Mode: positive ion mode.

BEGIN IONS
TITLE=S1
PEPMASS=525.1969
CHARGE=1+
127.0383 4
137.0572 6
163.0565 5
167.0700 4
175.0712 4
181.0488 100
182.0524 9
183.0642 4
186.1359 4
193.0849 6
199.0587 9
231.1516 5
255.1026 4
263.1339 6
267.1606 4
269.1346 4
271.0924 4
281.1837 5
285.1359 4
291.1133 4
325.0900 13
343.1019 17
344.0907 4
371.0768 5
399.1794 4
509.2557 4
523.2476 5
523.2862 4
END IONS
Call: Composition C25H33O12+; not identified further. Estimated probability 0.90. tR 3.2 min.
Annotated peaks: 167.0700: C9H11O3+; 181.0488: C9H9O4+; 193.0849: C11H13O3+; 199.0587: C9H11O5+; 325.0900: C15H17O8+; 343.1019: C15H19O9+; 399.1794: C23H27O6+

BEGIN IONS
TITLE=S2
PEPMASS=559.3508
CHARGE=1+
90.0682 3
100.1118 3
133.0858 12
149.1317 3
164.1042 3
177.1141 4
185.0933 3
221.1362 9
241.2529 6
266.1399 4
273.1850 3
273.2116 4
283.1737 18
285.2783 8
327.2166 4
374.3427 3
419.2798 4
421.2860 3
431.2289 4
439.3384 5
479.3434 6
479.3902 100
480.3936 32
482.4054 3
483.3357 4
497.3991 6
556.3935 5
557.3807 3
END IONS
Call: Likely formula C26H54O10S ([M+H]+, ion C26H55O10S+). Likely class: Organic sulfuric acids and derivatives. Estimated probability 0.92. tR 7.0 min.
Candidates for C26H54O10S [M+H]+, with the chance of each: 0.52 CCCCCCCCCCCCCCOCCOCCOCCOCCOCCOCCOS(=O)(=O)O; 0.48 other
Annotated peaks: 133.0858: C6H13O3+; 241.2529: C16H33O+; 285.2783: C18H37O2+; 431.2289: C18H39O9S+; 479.3902: C26H55O7+ loss of SO3; 483.3357: C24H51O7S+ loss of C2H4O3

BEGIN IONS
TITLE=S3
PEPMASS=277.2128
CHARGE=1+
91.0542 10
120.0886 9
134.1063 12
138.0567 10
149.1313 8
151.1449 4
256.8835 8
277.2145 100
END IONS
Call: Composition C16H30NaO2+; not identified further. This ion alone may not settle the call. Estimated probability 0.97. tR 7.2 min.
Annotated peaks: 91.0542: C7H7+; 149.1313: C11H17+; 277.2145: precursor

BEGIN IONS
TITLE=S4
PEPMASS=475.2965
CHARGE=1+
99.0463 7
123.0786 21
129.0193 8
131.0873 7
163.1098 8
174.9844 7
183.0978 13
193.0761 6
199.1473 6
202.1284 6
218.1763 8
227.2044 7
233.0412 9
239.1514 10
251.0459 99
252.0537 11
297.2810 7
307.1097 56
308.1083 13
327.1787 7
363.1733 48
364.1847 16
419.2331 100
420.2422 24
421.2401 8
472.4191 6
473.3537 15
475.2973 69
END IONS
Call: Composition C28H44O4P+; not identified further. Likely class: Organic phosphoric acids and derivatives. Estimated probability 0.91. tR 9.1 min.
Candidates for C28H43O4P [M+H]+, with the chance of each: 0.09 CC(C)(C)CC(C)(C)c1ccc(OP(=O)(O)Oc2ccc(C(C)(C)CC(C)(C)C)cc2)cc1; 0.07 bis(2,4-ditert-butylphenyl) hydrogen phosphate, CC(C)(C)c1ccc(OP(=O)(O)Oc2ccc(C(C)(C)C)cc2C(C)(C)C)c(C(C)(C)C)c1; 0.84 other
Annotated peaks: 199.1473: C15H19+; 251.0459: C12H12O4P+; 307.1097: C16H20O4P+; 363.1733: C20H28O4P+; 419.2331: C24H36O4P+ loss of C4H8; 475.2973: precursor

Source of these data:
Species: Homo sapiens
Mass spectrometer: maXis
Preparation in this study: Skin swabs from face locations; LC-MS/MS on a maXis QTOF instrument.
Run details: time: day 1, 0 hours after first use; material: facial skin swab; treatment: Colgate facial cleanser
Study: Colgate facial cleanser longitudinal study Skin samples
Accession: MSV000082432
